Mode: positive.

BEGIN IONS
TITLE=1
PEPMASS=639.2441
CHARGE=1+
639.243 100 precursor
552.236 21 C32H32N4O5+•
535.233 12
621.233 11 C35H33N4O7+
579.222 11 C33H31N4O6+
517.223 9
561.214 7 C33H29N4O5+
507.239 4 C31H31N4O3+
595.255 4 C34H35N4O6+
506.192 3 C27H28N3O7+
480.215 3
551.227 2 C32H31N4O5+
479.205 2 C28H31O7+
580.228 2
508.248 2 C33H34NO4+
465.191 2
491.245 1
540.232 1
582.650 1
560.252 1
593.238 1 C34H33N4O6+
128.002 1
412.456 1
324.404 1
END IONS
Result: Ion C35H35N4O8+, likely [M+H]+ of C35H34N4O8; structure open. Class: Tetrapyrroles and derivatives. Retention time: 1017 s.

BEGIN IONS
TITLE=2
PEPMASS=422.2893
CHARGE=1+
404.279 100 C24H38NO4+
386.268 37 C24H36NO3+
166.050 33 C8H8NO3+
342.278 26 C23H36NO+
150.054 25 C8H8NO2+
422.288 20 precursor
360.288 18
138.054 17 C7H8NO2+
126.055 17 C6H8NO2+
261.220 16 C18H29O+
81.070 11 C6H9+
67.902 11
124.075 11 C7H10NO+
95.086 9 C7H11+
368.258 9 C24H34NO2+
95.049 8 C6H7O+
206.081 8 C11H12NO3+
67.055 7 C5H7+
121.065 7 C8H9O+
83.086 6 C6H11+
108.045 6 C6H6NO+
381.085 6
69.070 5 C5H9+
121.101 5 C9H13+
109.101 5 C8H13+
122.060 5 C7H8NO+
124.039 5 C6H6NO2+
81.034 5 C5H5O+
END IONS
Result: Ion formula C24H40NO5+; adduct and structure open. Retention time: 977 s.

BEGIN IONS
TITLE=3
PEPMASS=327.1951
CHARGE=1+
267.174 100 C19H23O+
327.195 42 precursor
295.168 28 C20H23O2+
225.127 20 C16H17O+
213.127 6 C15H17O+
89.060 6
133.086 4
160.025 4
END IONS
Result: Ion formula C21H27O3+; adduct and structure open. Retention time: 960 s.

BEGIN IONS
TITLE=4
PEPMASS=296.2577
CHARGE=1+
296.258 100 precursor
233.226 72 C17H29+
279.231 49 C18H31O2+
278.219 47
261.221 38 C18H29O+
121.101 37 C9H13+
135.117 32 C10H15+
95.086 29 C7H11+
81.070 28 C6H9+
83.086 24 C6H11+
167.143 20 C11H19O+
149.132 20 C11H17+
243.210 20 C18H27+
107.085 18 C8H11+
71.086 18 C5H11+
69.070 17 C5H9+
99.081 17 C6H11O+
109.101 14 C8H13+
93.070 13 C7H9+
137.132 13 C10H17+
97.101 13 C7H13+
67.055 12 C5H7+
151.148 11 C11H19+
57.071 10 C4H9+
156.101 10 C8H14NO2+
123.117 10 C9H15+
180.146 9
100.084 8
END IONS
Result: Ion formula C18H34NO2+; adduct and structure open. Retention time: 941 s.

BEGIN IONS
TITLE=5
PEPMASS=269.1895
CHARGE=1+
269.189 100 precursor
227.143 38 C16H19O+
213.127 36 C15H17O+
171.080 8 C12H11O+
228.232 3
226.136 2
END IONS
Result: Ion formula C19H25O+; adduct and structure open. Retention time: 1014 s.

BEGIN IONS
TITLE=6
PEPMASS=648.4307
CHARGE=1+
648.430 100 precursor
73.029 69 C3H5O2+
57.070 20 C4H9+
89.060 20 C4H9O2+
277.215 19 C18H29O2+
133.086 15 C6H13O3+
233.190 13 C16H25O+
165.091 9 C10H13O2+
121.065 9 C8H9O+
87.044 6 C4H7O2+
147.080 5 C10H11O+
205.106 4 C9H17O5+
603.410 3 C32H59O10+
177.112 3 C8H17O4+
END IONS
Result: Ion C33H62NO11+, likely [M+NH4]+ of C33H58O11; structure open. Class: Benzene and substituted derivatives. Retention time: 1004 s.
Possible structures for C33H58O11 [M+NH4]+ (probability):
- 0.16 CC(C)(C)CC(C)(C)c1ccc(OCCOCCOCCOCCOCCOCCOCCOCCOCCOC=O)cc1 (in silico)
- 0.84 something else

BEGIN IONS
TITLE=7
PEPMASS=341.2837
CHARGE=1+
341.283 100 precursor
323.273 30 C24H35+
283.241 27 C21H31+
149.132 17 C11H17+
119.085 17 C9H11+
95.086 17 C7H11+
163.148 16 C12H19+
191.179 15 C14H23+
81.070 13 C6H9+
121.101 12 C9H13+
109.101 11 C8H13+
187.148 9 C14H19+
159.117 9 C12H15+
135.117 8 C10H15+
161.132 8 C12H17+
93.070 8 C7H9+
107.086 7 C8H11+
123.117 7 C9H15+
173.133 7 C13H17+
71.050 6 C4H7O+
189.164 6 C14H21+
257.225 6 C19H29+
111.080 6 C7H11O+
147.117 6 C11H15+
213.164 5 C16H21+
175.147 5 C13H19+
227.179 5 C17H23+
133.101 5 C10H13+
END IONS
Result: Ion formula C24H37O+; adduct and structure open. Retention time: 1040 s.

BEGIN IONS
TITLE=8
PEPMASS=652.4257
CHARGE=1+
345.226 100 C18H33O6+
417.211 53
517.300 49
155.070 24 C8H11O3+
652.423 23 precursor
473.274 20
89.060 17 C4H9O2+
163.132 13 C8H19O3+
145.122 13 C8H17O2+
173.081 10 C8H13O4+
217.106 9 C10H17O5+
111.044 8 C6H7O2+
183.102 6 C10H15O3+
289.163 6
101.096 5 C6H13O+
129.054 5 C6H9O3+
461.236 4
END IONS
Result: Ion C32H62NO12+, likely [M+NH4]+ of C32H58O12; structure open. Class: Carboxylic acids and derivatives. Retention time: 1014 s.
Possible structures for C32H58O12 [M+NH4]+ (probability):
- 0.15 CCCCOCCOCCOC(=O)CCCCC(=O)OCCCCOC(=O)CCCCC(=O)OCCOCCOCCCC (in silico)
- 0.03 CC(C)COCCOCCOC(=O)CCCCC(=O)OCCCCOC(=O)CCCCC(=O)OCCOCCOCC(C)C (in silico)
- 0.82 something else

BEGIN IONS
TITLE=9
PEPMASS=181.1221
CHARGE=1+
181.122 100 precursor
125.060 14 C7H9O2+
116.972 14
139.988 12
135.116 6 C10H15+
163.111 5 C11H15O+
111.044 5 C6H7O2+
145.101 5 C11H13+
111.968 3
95.086 3 C7H11+
107.086 3 C8H11+
153.127 3 C10H17O+
157.973 3
148.961 3
93.070 2 C7H9+
139.963 2
111.080 2 C7H11O+
121.101 2 C9H13+
112.967 1
171.978 1
135.080 1 C9H11O+
81.070 1 C6H9+
129.978 1
139.075 1 C8H11O2+
158.972 1
70.942 1
57.070 1 C4H9+
140.961 1
END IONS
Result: Ion C11H17O2+, likely [M+H]+ of C11H16O2; structure open. Retention time: 967 s.

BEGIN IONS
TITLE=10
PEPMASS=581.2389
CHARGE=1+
581.238 100 precursor
563.227 19 C33H31N4O5+
537.250 12 C32H33N4O4+
535.232 5 C32H31N4O4+
509.252 4
553.243 4 C32H33N4O5+
552.236 2 C32H32N4O5+•
525.249 2 C31H33N4O4+
545.414 2
293.170 1
533.544 1
441.347 1
549.973 1
END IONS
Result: Ion C33H33N4O6+, likely [M+H]+ of C33H32N4O6; structure open. Class: Tetrapyrroles and derivatives. Retention time: 1004 s.
Possible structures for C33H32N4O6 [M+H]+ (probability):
- 0.14 CCC1=C(C)c2cc3nc(cc4[nH]c(c5c6[nH]c(cc1n2)c(C)c6C(=O)OC5=O)C(CCC(=O)O)C4C)C(C)=C3C(C)=O
- 0.86 something else

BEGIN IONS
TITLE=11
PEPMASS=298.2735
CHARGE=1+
298.273 100 precursor
141.127 23 C9H17O+
97.101 23 C7H13+
245.226 21 C18H29+
263.237 21 C18H31O+
83.086 21 C6H11+
111.117 15 C8H15+
69.070 15 C5H9+
57.070 13 C4H9+
281.247 11 C18H33O2+
81.070 11 C6H9+
280.263 11 C18H34NO+
95.086 11 C7H11+
109.101 10 C8H13+
71.086 10 C5H11+
253.252 9 C17H33O+
123.117 8 C9H15+
125.132 6 C9H17+
165.127 6
193.158 6
133.101 6 C10H13+
161.132 5 C12H17+
67.055 5 C5H7+
107.085 5 C8H11+
137.132 4 C10H17+
121.101 4 C9H13+
175.148 4
147.116 4 C11H15+
END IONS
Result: Ion formula C18H36NO2+; adduct and structure open. Retention time: 965 s.

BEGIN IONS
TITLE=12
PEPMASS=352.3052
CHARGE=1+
195.122 100 C8H19O5+
335.278 86 C18H39O5+
89.060 50
133.086 33
85.102 12 C6H13+
71.086 11 C5H11+
57.071 9 C4H9+
329.325 7
177.112 7
151.096 5 C6H15O4+
91.057 5
93.037 5
107.070 4 C4H11O3+
END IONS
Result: Ion C18H42NO5+, likely [M+NH4]+ of C18H38O5; structure open. Class: Organooxygen compounds. Retention time: 938 s.
Possible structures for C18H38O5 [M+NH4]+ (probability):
- 0.37 2-[2-[2-(2-decoxyethoxy)ethoxy]ethoxy]ethanol, CCCCCCCCCCOCCOCCOCCOCCO
- 0.05 2-[2-[2-[2-(8-methylnonoxy)ethoxy]ethoxy]ethoxy]ethanol, CC(C)CCCCCCCOCCOCCOCCOCCO
- 0.58 something else

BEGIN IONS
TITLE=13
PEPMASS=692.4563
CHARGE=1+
692.456 100 precursor
73.029 66 C3H5O2+
57.070 18 C4H9+
277.215 17 C18H29O2+
89.060 15 C4H9O2+
233.190 13 C16H25O+
133.086 10 C6H13O3+
121.065 6 C8H9O+
165.091 6 C10H13O2+
87.044 5 C4H7O2+
205.107 4 C9H17O5+
647.438 3 C34H63O11+
147.080 3 C10H11O+
END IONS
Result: Ion C35H66NO12+, likely [M+NH4]+ of C35H62O12; structure open. Class: Benzene and substituted derivatives. Retention time: 1000 s.
Possible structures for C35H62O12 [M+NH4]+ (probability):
- 0.15 CC(C)(C)CC(C)(C)c1ccc(OCCOCCOCCOCCOCCOCCOCCOCCOCCOCCOC=O)cc1 (in silico)
- 0.85 something else

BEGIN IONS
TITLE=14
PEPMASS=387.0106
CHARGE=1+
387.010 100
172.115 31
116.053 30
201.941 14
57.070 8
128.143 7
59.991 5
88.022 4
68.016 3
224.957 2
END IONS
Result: Not annotated. Retention time: 1003 s.

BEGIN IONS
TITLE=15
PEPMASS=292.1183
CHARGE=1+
167.993 100 C7H6NS2+
292.118 85 precursor
69.070 36 C5H9+
83.086 14 C6H11+
END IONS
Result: Ion C16H22NS2+, likely [M+H]+ of C16H21NS2; structure open. Class: Benzothiazoles. Retention time: 1037 s.

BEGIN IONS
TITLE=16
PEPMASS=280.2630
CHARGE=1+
280.263 100 precursor
263.236 62 C18H31O+
245.226 45 C18H29+
95.086 25 C7H11+
81.070 23 C6H9+
109.101 21 C8H13+
83.086 16 C6H11+
69.070 15 C5H9+
123.117 15 C9H15+
97.101 14 C7H13+
67.055 11 C5H7+
133.101 10 C10H13+
57.071 10 C4H9+
179.179 10 C13H23+
161.132 10
165.163 9 C12H21+
121.101 9 C9H13+
147.117 9 C11H15+
114.091 9 C6H12NO+
100.076 9 C5H10NO+
149.132 8 C11H17+
135.117 8 C10H15+
128.107 8 C7H14NO+
163.148 7 C12H19+
175.148 7
137.132 6 C10H17+
119.086 6 C9H11+
151.148 5 C11H19+
END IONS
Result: Ion formula C18H34NO+; adduct and structure open. Retention time: 958 s.

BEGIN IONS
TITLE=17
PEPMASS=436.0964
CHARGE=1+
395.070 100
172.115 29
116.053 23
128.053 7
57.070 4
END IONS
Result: Unknown. Retention time: 1041 s.

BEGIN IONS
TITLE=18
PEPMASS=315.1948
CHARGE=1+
315.195 100 precursor
255.174 27 C18H23O+
273.184 15 C18H25O2+
109.101 9 C8H13+
211.147 2 C16H19+
95.086 1 C7H11+
131.085 1 C10H11+
237.163 1 C18H21+
END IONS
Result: Ion formula C20H27O3+; adduct and structure open. Retention time: 944 s.

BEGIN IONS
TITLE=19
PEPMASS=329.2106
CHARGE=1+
187.111 100 C13H15O+
329.210 82 precursor
269.189 23 C19H25O+
227.143 7 C16H19O+
213.127 4 C15H17O+
END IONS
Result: Ion C21H29O3+, likely [M+H]+ of C21H28O3; structure open. Class: Prenol lipids. Retention time: 1016 s.
Possible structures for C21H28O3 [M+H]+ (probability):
- 0.49 methyl 7-oxodehydroabietate, COC(=O)C1(C)CCCC2(C)c3ccc(C(C)C)cc3C(=O)CC12
- 0.14 COC(=O)C1(C)CCCC2(C)c3cc(O)c(C(C)C)cc3C=CC12
- 0.06 C=C(C)c1cc(O)cc2c1CCC1C(C)(C(=O)OC)CCCC21C
- 0.31 something else

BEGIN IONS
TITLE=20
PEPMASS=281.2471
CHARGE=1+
281.247 100 precursor
97.101 69 C7H13+
263.236 68 C18H31O+
83.086 65 C6H11+
245.226 48 C18H29+
69.070 48 C5H9+
111.117 40 C8H15+
95.086 30 C7H11+
81.070 30 C6H9+
109.101 26 C8H13+
121.101 23 C9H13+
149.132 23 C11H17+
57.070 22 C4H9+
135.117 21 C10H15+
123.117 20 C9H15+
161.132 18
147.116 16 C11H15+
133.101 15 C10H13+
163.148 15 C12H19+
175.148 15
125.132 14 C9H17+
67.055 13 C5H7+
165.127 13 C11H17O+
55.055 13 C4H7+
179.143 12 C12H19O+
193.159 12 C13H21O+
151.112 11 C10H15O+
71.086 10 C5H11+
END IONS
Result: Ion C18H33O2+, likely [M+H]+ of C18H32O2; structure open. Class: Fatty Acyls. Retention time: 936 s.

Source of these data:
Species: Solanum argenteum
Acquired on: Q Exactive Plus
Preparation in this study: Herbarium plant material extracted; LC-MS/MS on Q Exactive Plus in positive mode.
Material: herbarium plant specimen
Method: positive mode, Q Exactive Plus
Project: RFA Herbarium Solanum samples 2018
